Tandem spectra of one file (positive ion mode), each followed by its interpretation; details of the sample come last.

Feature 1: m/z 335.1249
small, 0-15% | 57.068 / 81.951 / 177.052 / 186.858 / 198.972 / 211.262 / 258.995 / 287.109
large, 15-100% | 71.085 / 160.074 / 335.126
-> Not annotated.

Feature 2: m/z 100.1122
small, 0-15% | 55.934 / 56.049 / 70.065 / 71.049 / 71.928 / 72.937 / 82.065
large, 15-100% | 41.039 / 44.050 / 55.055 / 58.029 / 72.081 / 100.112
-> Likely formula C6H13N ([M+H]+, ion C6H14N+).
Possible structures for C6H13N [M+H]+ (probability): CC1CCCCN1 (0.13); Cyclohexylamine, NC1CCCCC1 (0.06); 2,5-dimethylpyrrolidine, CC1CCC(C)N1 (0.03); other (0.78)
Assigned peaks: m/z 41.039 C3H5+ (loss of C3H9N); m/z 44.050 C2H6N+ (loss of C4H8); m/z 55.055 C4H7+ (loss of C2H7N); m/z 70.065 C4H8N+ (loss of C2H6); m/z 72.081 C4H10N+ (loss of C2H4); m/z 100.112 C6H14N+ (precursor)

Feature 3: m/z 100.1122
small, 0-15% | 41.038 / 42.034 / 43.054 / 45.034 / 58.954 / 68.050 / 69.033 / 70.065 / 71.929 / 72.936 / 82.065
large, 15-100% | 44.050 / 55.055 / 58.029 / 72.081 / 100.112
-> Likely formula C6H13N ([M+H]+, ion C6H14N+).
Possible structures for C6H13N [M+H]+ (probability): CC1CCCCN1 (0.13); Cyclohexylamine, NC1CCCCC1 (0.06); 2,5-dimethylpyrrolidine, CC1CCC(C)N1 (0.03); other (0.78)
Assigned peaks: m/z 42.034 C2H4N+ (loss of C4H10); m/z 44.050 C2H6N+ (loss of C4H8); m/z 55.055 C4H7+ (loss of C2H7N); m/z 72.081 C4H10N+ (loss of C2H4); m/z 100.112 C6H14N+ (precursor)

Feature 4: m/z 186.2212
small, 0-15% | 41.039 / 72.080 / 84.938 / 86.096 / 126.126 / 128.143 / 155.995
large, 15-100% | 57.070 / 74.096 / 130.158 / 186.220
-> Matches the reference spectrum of Tributylamine. Formula C12H27N, ion [M+H]+, structure C(CC)CN(CCCC)CCCC.
Assigned peaks: m/z 57.070 C4H9+; m/z 72.080 C4H10N+; m/z 74.096 C4H12N+; m/z 86.096 C5H12N+; m/z 128.143 C8H18N+ (loss of C4H10); m/z 130.158 C8H20N+ (loss of C4H8); m/z 186.220 C12H28N+ (precursor)

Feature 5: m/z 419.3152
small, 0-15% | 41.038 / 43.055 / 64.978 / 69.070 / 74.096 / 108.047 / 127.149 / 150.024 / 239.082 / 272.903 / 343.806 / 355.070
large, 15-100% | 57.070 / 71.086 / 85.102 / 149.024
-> [M+H]+, C26H42O4, CC(CCOC(=O)c1ccccc1C(=O)OCCC(C)CC(C)(C)C)CC(C)(C)C, Bis(3,5,5-trimethylhexyl) phthalate [level 2] The isomer Maxacalcitol (C=C1C(=CC=C2CCCC3(C)C2CCC3C(C)OCCC(C)(C)O)CC(O)CC1O) fits about as well.
Assigned peaks: m/z 43.055 C3H7+; m/z 57.070 C4H9+; m/z 71.086 C5H11+; m/z 85.102 C6H13+; m/z 127.149 C9H19+; m/z 149.024 C8H5O3+

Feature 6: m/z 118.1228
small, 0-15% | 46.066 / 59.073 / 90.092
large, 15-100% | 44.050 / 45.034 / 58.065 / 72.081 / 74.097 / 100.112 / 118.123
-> Putatively N,N-Diethylethanolamine (C6H15NO, [M+H]+): CCN(CC)CCO. Compound class: Organic nitrogen compounds > Organonitrogen compounds.
Assigned peaks: m/z 44.050 C2H6N+ (loss of C4H10O); m/z 45.034 C2H5O+ (loss of C4H11N); m/z 46.066 C2H8N+ (loss of C4H8O); m/z 58.065 C3H8N+ (loss of C3H8O); m/z 72.081 C4H10N+ (loss of C2H6O); m/z 74.097 C4H12N+ (loss of C2H4O); m/z 100.112 C6H14N+ (loss of H2O); m/z 118.123 C6H16NO+ (precursor)

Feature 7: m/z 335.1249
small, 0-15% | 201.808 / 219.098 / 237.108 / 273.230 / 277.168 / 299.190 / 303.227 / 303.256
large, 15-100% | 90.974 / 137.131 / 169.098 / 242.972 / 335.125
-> No annotation.

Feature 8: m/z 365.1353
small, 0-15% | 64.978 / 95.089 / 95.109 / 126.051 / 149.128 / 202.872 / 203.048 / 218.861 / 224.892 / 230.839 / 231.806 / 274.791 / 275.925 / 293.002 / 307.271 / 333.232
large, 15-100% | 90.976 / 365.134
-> No annotation.

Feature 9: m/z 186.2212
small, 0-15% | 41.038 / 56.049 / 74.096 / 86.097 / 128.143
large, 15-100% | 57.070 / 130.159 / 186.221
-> C12H27N, seen as [M+H]+. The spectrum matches Tributylamine, CCCCN(CCCC)CCCC (MSI level 2).
Assigned peaks: m/z 57.070 C4H9+; m/z 74.096 C4H12N+; m/z 86.097 C5H12N+; m/z 128.143 C8H18N+ (loss of C4H10); m/z 130.159 C8H20N+ (loss of C4H8); m/z 186.221 C12H28N+ (precursor)

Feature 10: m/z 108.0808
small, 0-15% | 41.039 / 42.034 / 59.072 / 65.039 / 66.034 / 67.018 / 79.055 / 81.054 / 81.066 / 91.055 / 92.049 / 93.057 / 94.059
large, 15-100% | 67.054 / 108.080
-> Neutral formula C7H9N ([M+H]+); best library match 2,6-Dimethylpyridine, SMILES Cc1cccc(C)n1. The spectrum does not separate it from 3,5-Dimethylpyridine (Cc1cncc(C)c1). Class: Organoheterocyclic compounds > Pyridines and derivatives.
Assigned peaks: m/z 41.039 C3H5+ (loss of C4H5N); m/z 42.034 C2H4N+ (loss of C5H6); m/z 65.039 C5H5+ (loss of C2H5N); m/z 67.054 C5H7+ (loss of C2H3N); m/z 79.055 C6H7+ (loss of CH3N); m/z 92.049 C6H6N+ (loss of CH4); m/z 93.057 C6H7N+•; m/z 108.080 C7H10N+ (precursor)

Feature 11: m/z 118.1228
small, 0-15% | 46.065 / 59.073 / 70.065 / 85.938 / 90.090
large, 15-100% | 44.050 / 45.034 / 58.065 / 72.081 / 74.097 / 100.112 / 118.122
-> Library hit: N,N-Diethylethanolamine; C6H15NO; [M+H]+; CCN(CC)CCO. (Organic nitrogen compounds > Organonitrogen compounds).
Assigned peaks: m/z 44.050 C2H6N+ (loss of C4H10O); m/z 45.034 C2H5O+ (loss of C4H11N); m/z 46.065 C2H8N+ (loss of C4H8O); m/z 58.065 C3H8N+ (loss of C3H8O); m/z 70.065 C4H8N+ (loss of C2H8O); m/z 72.081 C4H10N+ (loss of C2H6O); m/z 74.097 C4H12N+ (loss of C2H4O); m/z 100.112 C6H14N+ (loss of H2O); m/z 118.122 C6H16NO+ (precursor)

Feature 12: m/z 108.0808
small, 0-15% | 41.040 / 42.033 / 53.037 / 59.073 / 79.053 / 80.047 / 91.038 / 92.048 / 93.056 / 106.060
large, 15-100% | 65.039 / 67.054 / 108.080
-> Neutral formula C7H9N ([M+H]+); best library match 2,6-Dimethylpyridine, SMILES Cc1cccc(C)n1. Compound class: Organoheterocyclic compounds > Pyridines and derivatives.
Assigned peaks: m/z 42.033 C2H4N+ (loss of C5H6); m/z 65.039 C5H5+ (loss of C2H5N); m/z 67.054 C5H7+ (loss of C2H3N); m/z 92.048 C6H6N+ (loss of CH4); m/z 108.080 C7H10N+ (precursor)

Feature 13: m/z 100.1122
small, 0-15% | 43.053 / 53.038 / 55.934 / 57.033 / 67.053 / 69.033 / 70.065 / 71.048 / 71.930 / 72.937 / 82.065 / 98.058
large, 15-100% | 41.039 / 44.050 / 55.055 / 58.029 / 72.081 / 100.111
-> Likely formula C6H13N ([M+H]+, ion C6H14N+).
Possible structures for C6H13N [M+H]+ (probability): CC1CCCCN1 (0.13); Cyclohexylamine, NC1CCCCC1 (0.06); 2,5-dimethylpyrrolidine, CC1CCC(C)N1 (0.03); other (0.78)
Assigned peaks: m/z 41.039 C3H5+ (loss of C3H9N); m/z 44.050 C2H6N+ (loss of C4H8); m/z 53.038 C4H5+ (loss of C2H9N); m/z 55.055 C4H7+ (loss of C2H7N); m/z 70.065 C4H8N+ (loss of C2H6); m/z 72.081 C4H10N+ (loss of C2H4); m/z 100.111 C6H14N+ (precursor)

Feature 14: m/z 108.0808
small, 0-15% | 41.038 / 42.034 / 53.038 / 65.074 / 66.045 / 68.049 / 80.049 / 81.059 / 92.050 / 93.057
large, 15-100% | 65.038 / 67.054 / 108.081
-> Neutral formula C7H9N ([M+H]+); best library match 2,6-Dimethylpyridine, SMILES Cc1cccc(C)n1. (Pyridines and derivatives).
Assigned peaks: m/z 41.038 C3H5+ (loss of C4H5N); m/z 42.034 C2H4N+ (loss of C5H6); m/z 65.038 C5H5+ (loss of C2H5N); m/z 67.054 C5H7+ (loss of C2H3N); m/z 80.049 C5H6N+ (loss of C2H4); m/z 92.050 C6H6N+ (loss of CH4); m/z 93.057 C6H7N+•; m/z 108.081 C7H10N+ (precursor)

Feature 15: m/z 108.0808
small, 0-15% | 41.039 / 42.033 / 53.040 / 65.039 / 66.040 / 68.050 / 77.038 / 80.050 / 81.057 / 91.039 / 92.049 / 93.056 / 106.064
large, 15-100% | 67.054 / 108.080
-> [M+H]+ of C7H9N. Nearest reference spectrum 2,6-Dimethylpyridine, Cc1cccc(C)n1; the fit is partial, so an isomer is as likely. (Organoheterocyclic compounds / Pyridines and derivatives).
Assigned peaks: m/z 41.039 C3H5+ (loss of C4H5N); m/z 42.033 C2H4N+ (loss of C5H6); m/z 65.039 C5H5+ (loss of C2H5N); m/z 67.054 C5H7+ (loss of C2H3N); m/z 80.050 C5H6N+ (loss of C2H4); m/z 92.049 C6H6N+ (loss of CH4); m/z 93.056 C6H7N+•; m/z 108.080 C7H10N+ (precursor)

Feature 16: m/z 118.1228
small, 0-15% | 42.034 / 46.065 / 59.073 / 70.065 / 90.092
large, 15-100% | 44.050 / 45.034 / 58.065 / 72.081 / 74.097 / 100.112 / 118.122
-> N,N-Diethylethanolamine, C6H15NO, [M+H]+, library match (level 2). SMILES CCN(CC)CCO. (Organic nitrogen compounds / Organonitrogen compounds).
Assigned peaks: m/z 44.050 C2H6N+ (loss of C4H10O); m/z 45.034 C2H5O+ (loss of C4H11N); m/z 46.065 C2H8N+ (loss of C4H8O); m/z 58.065 C3H8N+ (loss of C3H8O); m/z 70.065 C4H8N+ (loss of C2H8O); m/z 72.081 C4H10N+ (loss of C2H6O); m/z 74.097 C4H12N+ (loss of C2H4O); m/z 100.112 C6H14N+ (loss of H2O); m/z 118.122 C6H16NO+ (precursor)

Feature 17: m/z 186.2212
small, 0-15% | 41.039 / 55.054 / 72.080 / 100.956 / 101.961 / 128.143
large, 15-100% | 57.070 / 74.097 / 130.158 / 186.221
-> Neutral formula C12H27N ([M+H]+); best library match Tributylamine, SMILES CCCCN(CCCC)CCCC.
Assigned peaks: m/z 57.070 C4H9+; m/z 72.080 C4H10N+; m/z 74.097 C4H12N+; m/z 128.143 C8H18N+ (loss of C4H10); m/z 130.158 C8H20N+ (loss of C4H8); m/z 186.221 C12H28N+ (precursor)

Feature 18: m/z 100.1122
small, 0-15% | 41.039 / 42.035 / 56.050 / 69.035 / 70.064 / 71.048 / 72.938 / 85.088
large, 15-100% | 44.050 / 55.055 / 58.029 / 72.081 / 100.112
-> Likely formula C6H13N ([M+H]+, ion C6H14N+).
Possible structures for C6H13N [M+H]+ (probability): CC1CCCCN1 (0.13); Cyclohexylamine, NC1CCCCC1 (0.06); 2,5-dimethylpyrrolidine, CC1CCC(C)N1 (0.03); other (0.78)
Assigned peaks: m/z 41.039 C3H5+ (loss of C3H9N); m/z 44.050 C2H6N+ (loss of C4H8); m/z 55.055 C4H7+ (loss of C2H7N); m/z 56.050 C3H6N+ (loss of C3H8); m/z 72.081 C4H10N+ (loss of C2H4); m/z 100.112 C6H14N+ (precursor)

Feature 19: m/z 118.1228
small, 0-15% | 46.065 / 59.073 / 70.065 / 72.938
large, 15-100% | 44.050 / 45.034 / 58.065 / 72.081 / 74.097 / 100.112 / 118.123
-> C6H15NO, seen as [M+H]+. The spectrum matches N,N-Diethylethanolamine, CCN(CC)CCO (MSI level 2). Compound class: Organic nitrogen compounds / Organonitrogen compounds.
Assigned peaks: m/z 44.050 C2H6N+ (loss of C4H10O); m/z 45.034 C2H5O+ (loss of C4H11N); m/z 46.065 C2H8N+ (loss of C4H8O); m/z 58.065 C3H8N+ (loss of C3H8O); m/z 70.065 C4H8N+ (loss of C2H8O); m/z 72.081 C4H10N+ (loss of C2H6O); m/z 74.097 C4H12N+ (loss of C2H4O); m/z 100.112 C6H14N+ (loss of H2O); m/z 118.123 C6H16NO+ (precursor)

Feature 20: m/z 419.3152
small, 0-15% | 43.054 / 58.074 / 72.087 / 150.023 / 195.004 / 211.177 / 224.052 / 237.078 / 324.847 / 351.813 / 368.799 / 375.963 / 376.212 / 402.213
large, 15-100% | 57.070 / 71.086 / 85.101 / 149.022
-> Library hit: Diisononyl phthalate; C26H42O4; [M+H]+; CC(C)CCCCCCOC(=O)c1ccccc1C(=O)OCCCCCCC(C)C. Isomers are not excluded. Class: Benzenoids / Benzene and substituted derivatives.
Assigned peaks: m/z 57.070 C4H9+; m/z 71.086 C5H11+; m/z 85.101 C6H13+; m/z 149.022 C8H5O3+

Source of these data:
Organism or sample type: Homo sapiens
Instrument: 6545 Q-TOF LC/MS
Study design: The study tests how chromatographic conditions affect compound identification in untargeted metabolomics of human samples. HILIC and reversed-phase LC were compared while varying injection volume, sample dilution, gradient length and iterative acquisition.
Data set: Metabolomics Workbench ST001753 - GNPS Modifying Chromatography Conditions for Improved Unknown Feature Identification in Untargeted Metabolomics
Tags: GNPS
Repository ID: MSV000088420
